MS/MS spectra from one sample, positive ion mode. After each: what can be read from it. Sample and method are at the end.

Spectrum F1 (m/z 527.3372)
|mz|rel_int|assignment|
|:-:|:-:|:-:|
|527.3348|100|precursor|
|107.0859|94|C8H11+|
|83.0497|77|C5H7O+|
|93.0704|76|C7H9+|
|81.0705|75|C6H9+|
|119.0857|70|C9H11+|
|121.1014|66|C9H13+|
|79.0549|58|C6H7+|
|163.1117|58|C11H15O+|
|115.0392|56||
|95.0860|56|C7H11+|
|105.0702|54|C8H9+|
|133.1012|54|C10H13+|
|187.1117|51|C13H15O+|
|149.0962|48|C10H13O+|
|189.1274|47|C13H17O+|
|109.0651|45|C7H9O+|
|145.1012|45|C11H13+|
Call: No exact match. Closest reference: Cucurbitacin IIb, CC(C)(O)CCC(=O)C(C)(O)C1C(O)CC2(C)C3CC=C4C(CC(O)C(O)C4(C)C)C3(C)C(=O)CC12C ([M+H-2H2O]+ 485.3262), shifted by +42.0106 (+C2H2O). Ion formula C32H47O6+. The link is tentative. Retention time: 721 s.

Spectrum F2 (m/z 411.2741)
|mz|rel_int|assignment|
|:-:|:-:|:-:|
|107.0859|100|C8H11+|
|123.0806|76|C8H11O+|
|185.1172|66|C10H17O3+|
|153.0910|53|C9H13O2+|
|113.0600|48|C6H9O2+|
|237.1483|44|C14H21O3+|
|125.0962|34|C8H13O+|
|155.1066|22|C9H15O2+|
|135.0804|22|C9H11O+|
|177.1274|20|C12H17O+|
|95.0860|19|C7H11+|
|321.2057|18|C19H29O4+|
|93.0704|18|C7H9+|
|159.1169|17|C12H15+|
|81.0705|16|C6H9+|
|167.1066|15|C10H15O2+|
|379.2479|13|C22H35O5+|
|179.1066|13|C11H15O2+|
Call: Ion formula probably C23H39O6+. Retention time: 717 s.

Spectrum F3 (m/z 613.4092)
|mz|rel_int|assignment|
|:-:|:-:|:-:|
|95.0860|100|C7H11+|
|109.1015|92|C8H13+|
|99.0808|71||
|107.0859|71|C8H11+|
|93.0703|63|C7H9+|
|121.1014|62|C9H13+|
|123.0806|61|C8H11O+|
|137.0961|53|C9H13O+|
|133.1012|50|C10H13+|
|119.0857|49|C9H11+|
|161.0961|45|C11H13O+|
|173.1324|43|C13H17+|
|81.0705|42|C6H9+|
|105.0702|40|C8H9+|
|145.1011|39|C11H13+|
|109.0651|35|C7H9O+|
|95.0496|33|C6H7O+|
|121.0650|28|C8H9O+|
Call: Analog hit: carbenoxolone | CC1(C(=O)O)CCC2(C)CCC3(C)C(=CC(=O)C4C5(C)CCC(OC(=O)CCC(=O)O)C(C)(C)C5CCC43C)C2C1 | [M+H]+ | delta +42.0470 | +C3H6. Ion C37H57O7+, neutral C37H56O7. The link is tentative. Retention time: 790 s.

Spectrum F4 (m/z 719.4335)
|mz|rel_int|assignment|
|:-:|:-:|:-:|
|719.4340|100|precursor|
|701.4231|24|C38H62NaO10+|
|223.0941|15|C10H16NaO4+|
|475.3031|11|C26H44NaO6+|
|267.1201|9|C12H20NaO5+|
|457.2926|3|C26H42NaO5+|
|675.4442|3|C37H64NaO9+|
|657.4321|2||
|493.3147|2|C26H46NaO7+|
|501.3174|1||
Call: C38H64NaO11+; most likely C38H64O11 as [M+Na]+. No structure assigned. Retention time: 889 s.

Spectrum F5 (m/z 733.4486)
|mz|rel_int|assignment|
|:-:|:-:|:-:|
|477.3200|100|C26H46NaO6+|
|717.4499|94||
|476.3065|32||
|459.3124|19|C28H43O5+|
|475.3041|18|C26H44NaO6+|
|95.0860|17|C7H11+|
|107.0859|17|C8H11+|
|125.0962|17|C8H13O+|
|699.4404|16||
|123.0806|15|C8H11O+|
|149.0961|14|C10H13O+|
|109.1014|13|C8H13+|
|281.1352|13||
|159.1171|12|C12H15+|
|93.0704|12|C7H9+|
|121.1016|12|C9H13+|
|81.0706|11|C6H9+|
|703.4274|10||
Call: C39H66NaO11+; most likely C39H66O11 as [M+Na]+. No structure assigned. Retention time: 722 s.

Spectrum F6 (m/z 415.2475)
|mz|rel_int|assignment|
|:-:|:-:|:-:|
|161.0959|100|C11H13O+|
|119.0857|81|C9H11+|
|107.0858|78|C8H11+|
|133.1012|75|C10H13+|
|93.0703|68|C7H9+|
|105.0702|68|C8H9+|
|95.0496|66|C6H7O+|
|109.0651|61|C7H9O+|
|95.0859|60|C7H11+|
|109.1014|55|C8H13+|
|81.0704|53|C6H9+|
|145.1010|53|C11H13+|
|123.0806|46|C8H11O+|
|121.1013|44|C9H13+|
|121.0649|43|C8H9O+|
|143.0855|42|C11H11+|
|173.1324|36||
|91.0547|35|C7H7+|
Call: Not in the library, but it fragments like Atranone B (COC1=C(C(C)C)C2CC=C(C)C3OC(C)(O)C4C(=O)OC(=C(C)CCC2(C)OC1=O)C34) offset by -31.9898 = -O2. So [M+H]+ of C25H34O5. The link is tentative. Retention time: 758 s.

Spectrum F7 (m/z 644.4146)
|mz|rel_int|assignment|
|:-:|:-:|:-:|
|84.0813|100|C5H10N+|
|130.0864|92|C6H12NO2+|
|324.1439|56|C16H22NO6+|
|203.1794|47|C15H23+|
|95.0859|40|C7H11+|
|159.1168|37|C12H15+|
|161.1324|36|C12H17+|
|133.1012|35|C10H13+|
|93.0703|34|C7H9+|
|81.0705|29|C6H9+|
|121.1014|29|C9H13+|
|109.1015|28|C8H13+|
|128.0707|28|C6H10NO2+|
|187.1115|27|C13H15O+|
|147.1167|26|C11H15+|
|229.1950|24|C17H25+|
|344.1856|24|C20H26NO4+|
|119.0858|23|C9H11+|
Call: Ion formula C37H58NO8+; adduct and structure open. Retention time: 934 s.

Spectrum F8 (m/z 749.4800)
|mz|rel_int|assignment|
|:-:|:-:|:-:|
|125.0963|100|C8H13O+|
|149.0961|62|C10H13O+|
|107.0860|55|C8H11+|
|705.4546|44||
|247.1694|22|C16H23O2+|
|687.4470|22|C40H63O9+|
|123.0808|19|C8H11O+|
|109.1015|17|C8H13+|
|135.0805|16|C9H11O+|
|731.4392|15||
|109.0650|13|C7H9O+|
|93.0704|12|C7H9+|
|95.0861|12|C7H11+|
|159.1166|12|C12H15+|
|137.0966|11|C9H13O+|
|105.0704|11|C8H9+|
|133.1016|10|C10H13+|
|177.1276|10|C12H17O+|
Call: Ion formula C42H69O11+; adduct and structure open. Retention time: 862 s.

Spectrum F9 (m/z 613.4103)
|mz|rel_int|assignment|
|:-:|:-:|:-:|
|107.0859|100|C8H11+|
|95.0860|96|C7H11+|
|109.1015|88|C8H13+|
|123.0806|66|C8H11O+|
|99.0809|66||
|93.0704|63|C7H9+|
|121.1013|59|C9H13+|
|137.0961|56|C9H13O+|
|185.1174|55||
|119.0858|50|C9H11+|
|133.1012|45|C10H13+|
|173.1324|42|C13H17+|
|81.0705|42|C6H9+|
|161.0960|42|C11H13O+|
|109.0651|35|C7H9O+|
|153.0910|33||
|95.0496|33|C6H7O+|
|105.0703|33|C8H9+|
Call: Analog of carbenoxolone (CC1(C(=O)O)CCC2(C)CCC3(C)C(=CC(=O)C4C5(C)CCC(OC(=O)CCC(=O)O)C(C)(C)C5CCC43C)C2C1); mass difference +42.0470, +C3H6. Likely C37H56O7, observed as [M+H]+. The scaffold is a hypothesis. Retention time: 802 s.

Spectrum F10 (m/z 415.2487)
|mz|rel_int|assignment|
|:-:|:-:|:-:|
|161.0960|100|C11H13O+|
|119.0857|73|C9H11+|
|107.0859|68|C8H11+|
|133.1013|66|C10H13+|
|95.0496|62|C6H7O+|
|105.0702|57|C8H9+|
|109.0651|56|C7H9O+|
|93.0704|55|C7H9+|
|95.0860|50|C7H11+|
|109.1015|49|C8H13+|
|145.1012|47|C11H13+|
|81.0704|42|C6H9+|
|121.0650|39|C8H9O+|
|123.0806|39|C8H11O+|
|121.1014|38|C9H13+|
|143.0855|38|C11H11+|
|149.0961|32|C10H13O+|
|173.1324|31||
Call: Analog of Atranone B (COC1=C(C(C)C)C2CC=C(C)C3OC(C)(O)C4C(=O)OC(=C(C)CCC2(C)OC1=O)C34); mass difference -31.9898, -O2. Likely C25H34O5, observed as [M+H]+. Treat the relationship as a lead only. Retention time: 764 s.

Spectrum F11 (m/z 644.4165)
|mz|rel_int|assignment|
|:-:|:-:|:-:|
|84.0814|100|C5H10N+|
|130.0864|92|C6H12NO2+|
|95.0860|53|C7H11+|
|107.0859|50|C8H11+|
|203.1794|45|C15H23+|
|324.1441|45|C16H22NO6+|
|93.0703|44|C7H9+|
|133.1013|44|C10H13+|
|159.1169|42|C12H15+|
|121.1014|42|C9H13+|
|161.1325|41|C12H17+|
|135.1168|39|C10H15+|
|81.0705|37|C6H9+|
|119.0857|37|C9H11+|
|109.1015|35|C8H13+|
|147.1168|32|C11H15+|
|187.1118|30|C13H15O+|
|105.0702|29|C8H9+|
Call: Ion formula C37H58NO8+; adduct and structure open. Retention time: 718 s.

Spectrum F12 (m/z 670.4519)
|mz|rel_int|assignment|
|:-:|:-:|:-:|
|149.0961|100|C10H13O+|
|437.3168|82||
|125.0962|74|C8H13O+|
|107.0859|60|C8H11+|
|436.3138|58||
|150.0994|54||
|419.3065|39||
|167.1066|38|C10H15O2+|
|123.0806|36|C8H11O+|
|135.0805|33|C9H11O+|
|435.3106|30|C26H43O5+|
|266.1831|30||
|265.1800|29|C16H25O3+|
|109.1015|28|C8H13+|
|126.0996|28||
|418.3033|27||
|95.0860|21|C7H11+|
|108.0892|21||
Call: Ion formula C36H64NO10+; adduct and structure open. Retention time: 806 s.

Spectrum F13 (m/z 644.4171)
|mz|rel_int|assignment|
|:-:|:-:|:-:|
|84.0814|100|C5H10N+|
|130.0864|93|C6H12NO2+|
|644.4157|74|precursor|
|95.0861|53|C7H11+|
|107.0859|53|C8H11+|
|159.1169|47|C12H15+|
|93.0704|46|C7H9+|
|324.1440|45|C16H22NO6+|
|133.1013|44|C10H13+|
|203.1795|42|C15H23+|
|161.1325|42|C12H17+|
|109.1015|40|C8H13+|
|81.0705|37|C6H9+|
|121.1014|36|C9H13+|
|105.0703|34|C8H9+|
|119.0858|33|C9H11+|
|147.1169|32|C11H15+|
|187.1118|32|C13H15O+|
Call: Ion formula C37H58NO8+; adduct and structure open. Retention time: 706 s.

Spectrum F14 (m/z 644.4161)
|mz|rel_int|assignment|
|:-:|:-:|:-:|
|84.0813|100|C5H10N+|
|130.0863|93|C6H12NO2+|
|324.1438|53|C16H22NO6+|
|95.0859|52|C7H11+|
|203.1794|47|C15H23+|
|644.4218|46|precursor|
|107.0859|45|C8H11+|
|133.1012|44|C10H13+|
|121.1013|42|C9H13+|
|93.0703|41|C7H9+|
|159.1167|41|C12H15+|
|161.1324|38|C12H17+|
|81.0704|38|C6H9+|
|109.1015|38|C8H13+|
|119.0857|38|C9H11+|
|128.0707|31|C6H10NO2+|
|187.1118|30|C13H15O+|
|123.1170|29|C9H15+|
Call: Ion formula C37H58NO8+; adduct and structure open. Retention time: 747 s.

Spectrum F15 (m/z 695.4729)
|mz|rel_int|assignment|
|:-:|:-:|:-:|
|107.0859|100|C8H11+|
|125.0962|77|C8H13O+|
|129.0911|73|C7H13O2+|
|153.0911|70|C9H13O2+|
|169.1224|66|C10H17O2+|
|95.0860|61|C7H11+|
|123.1170|59|C9H15+|
|133.1012|58|C10H13+|
|123.0807|54|C8H11O+|
|109.1015|50|C8H13+|
|151.1118|42|C10H15O+|
|81.0705|42|C6H9+|
|121.1014|42|C9H13+|
|93.0703|41|C7H9+|
|135.0805|37|C9H11O+|
|677.4611|31||
|119.0858|29|C9H11+|
|481.3524|29|C28H49O6+|
Call: Ion formula probably C39H67O10+. Retention time: 932 s.
Ranked candidates for C39H66O10 [M+H]+: CC1CC(C)C(O)(CO)OC1C1CC(C)C(C2(C)CCC(C3(C)CC(C)C4(OC(CC5CCC(C)C(C(C)C(=O)O)O5)CCC4C)O3)O2)O1: 4%; COC1CC(CC2CCC(C)C(C(C)C(=O)O)O2)OC2(OC(C)(C3CCC(C)(C4OC(C5OC(O)C(C)CC5C)CC4C)O3)CC2C)C1C: 4%; CC(=CC(C)C(=O)O)CCC(O)CC1CC(O)C(C)C2(O1)OC(C)(C1CCC(C)(C3OC(C4OC(CO)C(C)CC4C)CC3C)O1)CC2C: 4%; not listed: 88%

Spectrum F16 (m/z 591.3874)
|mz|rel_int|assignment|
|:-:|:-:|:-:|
|591.3873|100|precursor|
|291.1565|36|C15H24NaO4+|
|391.2454|27|C21H36NaO5+|
|491.2978|22|C26H44NaO7+|
|233.1147|14|C12H18NaO3+|
|333.2034|12|C18H30NaO4+|
|151.0730|11|C7H12NaO2+|
|345.2033|11|C19H30NaO4+|
|445.2920|7|C25H42NaO5+|
|223.1304|6|C11H20NaO3+|
|463.3030|2|C25H44NaO6+|
|459.3078|2|C26H44NaO5+|
|363.2149|2|C19H32NaO5+|
|107.0860|1||
|261.1465|1||
|81.0704|1||
|95.0860|1||
|251.1247|1||
Call: C32H56NaO8+; most likely C32H56O8 as [M+Na]+. No structure assigned. Retention time: 695 s.

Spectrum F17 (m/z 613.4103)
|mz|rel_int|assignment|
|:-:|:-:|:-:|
|95.0860|100|C7H11+|
|109.1015|94|C8H13+|
|107.0859|85|C8H11+|
|123.0806|71|C8H11O+|
|99.0809|71||
|121.1014|60|C9H13+|
|93.0703|57|C7H9+|
|137.0961|52|C9H13O+|
|133.1013|51|C10H13+|
|119.0857|48|C9H11+|
|81.0704|47|C6H9+|
|161.0960|46|C11H13O+|
|173.1324|44|C13H17+|
|105.0702|37|C8H9+|
|145.1012|37|C11H13+|
|109.0651|36|C7H9O+|
|185.1172|35||
|135.0805|33|C9H11O+|
Call: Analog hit: carbenoxolone | CC1(C(=O)O)CCC2(C)CCC3(C)C(=CC(=O)C4C5(C)CCC(OC(=O)CCC(=O)O)C(C)(C)C5CCC43C)C2C1 | [M+H]+ | delta +42.0470 | +C3H6. So [M+H]+ of C37H56O7. The formula is firmer than the structure. Retention time: 807 s.

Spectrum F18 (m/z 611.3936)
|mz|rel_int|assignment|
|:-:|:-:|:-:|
|107.0859|100|C8H11+|
|95.0860|86|C7H11+|
|135.0804|73|C9H11O+|
|109.1015|72|C8H13+|
|93.0704|55|C7H9+|
|99.0809|54|C6H11O+|
|121.1014|52|C9H13+|
|123.0806|50|C8H11O+|
|119.0857|47|C9H11+|
|133.1012|47|C10H13+|
|81.0704|47|C6H9+|
|109.0651|42|C7H9O+|
|105.0703|37|C8H9+|
|137.0961|37|C9H13O+|
|161.0962|34|C11H13O+|
|173.1324|34|C13H17+|
|95.0496|33|C6H7O+|
|145.1012|31|C11H13+|
Call: Formula only (level 4): ion C37H55O7+; adduct uncertain. Retention time: 740 s.

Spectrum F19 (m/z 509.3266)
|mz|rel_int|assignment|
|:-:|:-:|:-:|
|107.0859|100|C8H11+|
|95.0860|82|C7H11+|
|93.0704|68|C7H9+|
|119.0858|61|C9H11+|
|163.1119|59||
|133.1012|59|C10H13+|
|83.0497|58|C5H7O+|
|105.0702|54|C8H9+|
|121.1013|53|C9H13+|
|81.0704|44|C6H9+|
|109.0651|43|C7H9O+|
|161.0962|42|C11H13O+|
|123.0806|40|C8H11O+|
|109.1014|37|C8H13+|
|145.1012|37|C11H13+|
|135.0805|36|C9H11O+|
|173.1329|35|C13H17+|
|189.1281|34||
Call: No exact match. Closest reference: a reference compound, C#CCOC(=O)C1(C)CCC2(C)CCC3(C)C(=C2C1)CC(=O)C1C2(C)CCC(OC(C)=O)C(C)(C)C2CCC13C ([M+H]+ 551.3731), shifted by -42.0470 (-C3H6). Likely C32H44O5, observed as [M+H]+. The link is tentative. Retention time: 733 s.

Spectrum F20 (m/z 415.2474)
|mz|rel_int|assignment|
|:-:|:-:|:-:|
|161.0960|100|C11H13O+|
|95.0496|64|C6H7O+|
|133.1012|58|C10H13+|
|107.0859|54|C8H11+|
|105.0702|51|C8H9+|
|109.0651|49|C7H9O+|
|93.0703|45|C7H9+|
|119.0857|43|C9H11+|
|145.1012|43|C11H13+|
|109.1015|41|C8H13+|
|95.0860|41|C7H11+|
|123.0806|36|C8H11O+|
|143.0855|35|C11H11+|
|81.0704|34|C6H9+|
|121.0650|33|C8H9O+|
|121.1013|32|C9H13+|
|149.0961|27|C10H13O+|
|219.1378|27|C14H19O2+|
Call: Ion formula C25H35O5+; adduct and structure open. Retention time: 791 s.

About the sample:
Study organism: Streptomyces
MS platform: Q Exactive
Study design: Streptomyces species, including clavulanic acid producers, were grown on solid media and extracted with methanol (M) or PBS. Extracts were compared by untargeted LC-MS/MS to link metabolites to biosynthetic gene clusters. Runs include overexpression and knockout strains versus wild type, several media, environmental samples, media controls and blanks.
Genotype: wild type
Extract: methanol
Medium: MYM
Title: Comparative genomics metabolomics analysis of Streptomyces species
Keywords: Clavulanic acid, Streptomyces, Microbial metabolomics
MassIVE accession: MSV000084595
